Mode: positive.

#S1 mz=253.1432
105.0699 (12%) <C8H9+ (C6H12O4 lost)>
119.0855 (25%) <C9H11+ (C5H10O4 lost)>
133.1011 (12%) <C10H13+ (C4H8O4 lost)>
147.0804 (71%) <C10H11O+ (C4H10O3 lost)>
161.0961 (79%) <C11H13O+ (C3H8O3 lost)>
171.0804 (9%) <C12H11O+ (C2H10O3 lost)>
179.1066 (18%) <C11H15O2+ (C3H6O2 lost)>
189.0909 (100%) <C12H13O2+ (C2H8O2 lost)>
193.1222 (15%) <C12H17O2+ (C2H4O2 lost)>
221.1173 (43%) <C13H17O3+ (CH4O lost)>
Annotation: Composition C14H21O4+; not identified further. Confidence 1.00. Retention time: 428 s.

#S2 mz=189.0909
91.0542 (9%) <C7H7+ (C5H6O2 lost)>
105.0699 (11%) <C8H9+ (C4H4O2 lost)>
119.0856 (9%) <C9H11+ (C3H2O2 lost)>
129.0698 (12%) <C10H9+ (C2H4O2 lost)>
133.1012 (12%) <C10H13+ (C2O2 lost)>
143.0856 (13%) <C11H11+ (CH2O2 lost)>
147.0804 (38%) <C10H11O+ (C2H2O lost)>
161.0961 (100%) <C11H13O+ (CO lost)>
171.0804 (8%) <C12H11O+ (H2O lost)>
189.0910 (72%) <precursor>
Annotation: Composition C12H13O2+; not identified further. Confidence 1.00. Retention time: 429 s.

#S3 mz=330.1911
185.0960 (11%) <C13H13O+ (C3H15NO5 lost)>
203.1065 (48%) <C13H15O2+ (C3H13NO4 lost)>
206.0893 (12%)
220.1050 (10%)
224.0999 (14%)
231.1016 (90%) <C14H15O3+ (C2H13NO3 lost)>
249.1121 (24%) <C14H17O4+ (C2H11NO2 lost)>
263.1278 (100%) <C15H19O4+ (CH9NO2 lost)>
266.1103 (18%)
295.1541 (18%) <C16H23O5+ (H2O + NH3 lost)>
Annotation: C16H28NO6+; most likely C16H24O6 as [M+NH4]+. No structure assigned. Confidence 0.97. Retention time: 430 s.

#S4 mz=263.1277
129.0698 (21%) <C10H9+ (C5H10O4 lost)>
133.0648 (22%)
143.0855 (31%) <C11H11+ (C4H8O4 lost)>
157.1012 (23%) <C12H13+ (C3H6O4 lost)>
171.0804 (21%)
185.0960 (37%) <C13H13O+ (C2H6O3 lost)>
189.0910 (33%) <C12H13O2+ (C3H6O2 lost)>
203.1065 (100%) <C13H15O2+ (C2H4O2 lost)>
231.1017 (80%) <C14H15O3+ (CH4O lost)>
263.1281 (33%) <precursor>
Annotation: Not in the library, but it fragments like Deoxynivalenol (CC1=CC2OC3C(O)CC(C)(C34CO4)C2(CO)C(O)C1=O) offset by -34.0055 = -H2O2. Likely C15H18O4, observed as [M+H]+. The formula is firmer than the structure. Co-elutes with S3, which gives this ion as a fragment: possibly formed in the source. Retention time: 430 s.

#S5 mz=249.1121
137.0961 (43%) <C9H13O+ (C5H4O3 lost)>
143.0855 (38%) <C11H11+ (C3H6O4 lost)>
147.0804 (91%) <C10H11O+ (C4H6O3 lost)>
149.0961 (38%) <C10H13O+ (C4H4O3 lost)>
161.0961 (74%) <C11H13O+ (C3H4O3 lost)>
171.0804 (43%) <C12H11O+ (C2H6O3 lost)>
189.0910 (100%) <C12H13O2+ (C2H4O2 lost)>
189.1272 (51%)
217.0860 (50%) <C13H13O3+ (CH4O lost)>
249.1123 (40%) <precursor>
Annotation: Composition C14H17O4+; not identified further. Confidence 1.00. Co-elutes with S3, which gives this ion as a fragment: possibly formed in the source. Retention time: 430 s.

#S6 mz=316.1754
161.0961 (48%) <C11H13O+ (C4H13NO5 lost)>
189.0910 (100%) <C12H13O2+ (C3H13NO4 lost)>
193.1224 (29%) <C12H17O2+ (C3H9NO4 lost)>
207.1016 (35%) <C12H15O3+ (C3H11NO3 lost)>
217.0861 (36%) <C13H13O3+ (C2H13NO3 lost)>
221.1173 (80%) <C13H17O3+ (C2H9NO3 lost)>
239.1279 (34%) <C13H19O4+ (C2H7NO2 lost)>
249.1123 (54%) <C14H17O4+ (CH9NO2 lost)>
267.1229 (29%) <C14H19O5+ (CH7NO lost)>
285.1335 (57%) <C14H21O6+ (CH5N lost)>
Annotation: C15H26NO6+; most likely C15H22O6 as [M+NH4]+. No structure assigned. Confidence 0.99. Retention time: 430 s.

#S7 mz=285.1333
147.0805 (24%) <C10H11O+ (C4H10O5 lost)>
151.0754 (22%) <C9H11O2+ (C5H10O4 lost)>
175.0755 (25%) <C11H11O2+ (C3H10O4 lost)>
179.0703 (100%) <C10H11O3+ (C4H10O3 lost)>
193.0860 (44%) <C11H13O3+ (C3H8O3 lost)>
207.1016 (23%) <C12H15O3+ (C2H6O3 lost)>
221.0811 (30%) <C12H13O4+ (C2H8O2 lost)>
225.1122 (97%) <C12H17O4+ (C2H4O2 lost)>
239.0912 (23%) <C12H15O5+ (C2H6O lost)>
253.1071 (72%) <C13H17O5+ (CH4O lost)>
Annotation: Composition C14H21O6+; not identified further. Confidence 1.00. Retention time: 432 s.

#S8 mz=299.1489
147.0804 (31%) <C10H11O+ (C5H12O5 lost)>
161.0961 (41%) <C11H13O+ (C4H10O5 lost)>
171.0804 (19%) <C12H11O+ (C3H12O5 lost)>
175.0754 (21%)
179.1066 (21%) <C11H15O2+ (C4H8O4 lost)>
189.0910 (100%) <C12H13O2+ (C3H10O4 lost)>
207.1016 (38%) <C12H15O3+ (C3H8O3 lost)>
217.0860 (33%) <C13H13O3+ (C2H10O3 lost)>
221.1173 (53%) <C13H17O3+ (C2H6O3 lost)>
249.1122 (37%) <C14H17O4+ (CH6O2 lost)>
Annotation: Composition C15H23O6+; not identified further. Confidence 1.00. Retention time: 433 s.

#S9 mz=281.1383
126.0219 (34%)
147.0804 (51%) <C10H11O+ (C5H10O4 lost)>
161.0962 (53%) <C11H13O+ (C4H8O4 lost)>
189.0910 (100%) <C12H13O2+ (C3H8O3 lost)>
203.1066 (65%) <C13H15O2+ (C2H6O3 lost)>
207.1016 (35%) <C12H15O3+ (C3H6O2 lost)>
217.0862 (52%) <C13H13O3+ (C2H8O2 lost)>
221.1172 (48%) <C13H17O3+ (C2H4O2 lost)>
231.1019 (46%) <C14H15O3+ (CH6O2 lost)>
249.1122 (76%) <C14H17O4+ (CH4O lost)>
Annotation: Composition C15H21O5+; not identified further. Confidence 1.00. Retention time: 433 s.

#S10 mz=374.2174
169.1012 (35%) <C13H13+>
211.1118 (43%) <C15H15O+ (C3H17NO6 lost)>
229.1224 (100%) <C15H17O2+ (C3H15NO5 lost)>
247.1330 (37%) <C15H19O3+ (C3H13NO4 lost)>
257.1172 (60%) <C16H17O3+ (C2H15NO4 lost)>
261.1485 (70%) <C16H21O3+ (C2H11NO4 lost)>
275.1277 (44%) <C16H19O4+ (C2H13NO3 lost)>
289.1434 (54%) <C17H21O4+ (CH11NO3 lost)>
307.1537 (30%) <C17H23O5+ (CH9NO2 lost)>
325.1642 (30%) <C17H25O6+ (CH7NO lost)>
Annotation: C18H32NO7+; most likely C18H28O7 as [M+NH4]+. No structure assigned. Confidence 1.00. Retention time: 433 s.

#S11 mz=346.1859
187.0754 (21%) <C12H11O2+ (C4H17NO5 lost)>
204.1102 (17%)
205.0860 (23%)
219.1016 (22%) <C13H15O3+ (C3H13NO4 lost)>
233.0810 (29%) <C13H13O4+ (C3H15NO3 lost)>
247.0966 (24%) <C14H15O4+ (C2H13NO3 lost)>
251.1278 (17%) <C14H19O4+ (C2H9NO3 lost)>
265.1071 (100%) <C14H17O5+ (C2H11NO2 lost)>
279.1228 (17%) <C15H19O5+ (CH9NO2 lost)>
297.1333 (27%) <C15H21O6+ (CH7NO lost)>
Annotation: C16H28NO7+; most likely C16H24O7 as [M+NH4]+. No structure assigned. Confidence 0.96. Retention time: 433 s.

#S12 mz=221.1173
105.0699 (16%) <C8H9+ (C5H8O3 lost)>
119.0856 (23%) <C9H11+ (C4H6O3 lost)>
133.1012 (19%) <C10H13+ (C3H4O3 lost)>
137.0597 (32%) <C8H9O2+ (C5H8O lost)>
143.0854 (11%) <C11H11+ (C2H6O3 lost)>
147.0804 (100%) <C10H11O+ (C3H6O2 lost)>
161.0961 (69%) <C11H13O+ (C2H4O2 lost)>
189.0910 (68%) <C12H13O2+ (CH4O lost)>
203.1063 (9%) <C13H15O2+ (H2O lost)>
221.1167 (57%) <precursor>
Annotation: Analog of Methyl jasmonate (CCC=CCC1C(=O)CCC1CC(=O)OC); mass difference -4.0313, -H4. That gives C13H16O3 ([M+H]+). The scaffold is a hypothesis. Possibly an in-source product of S6. Retention time: 434 s.

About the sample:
Source given for the study: environmental samples
MS platform: Q Exactive
Preparation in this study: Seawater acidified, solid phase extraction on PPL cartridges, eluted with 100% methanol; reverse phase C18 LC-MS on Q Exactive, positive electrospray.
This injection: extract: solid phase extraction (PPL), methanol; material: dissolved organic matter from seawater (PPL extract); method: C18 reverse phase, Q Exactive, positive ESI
Project: Lab ETNP 2017 and 2018
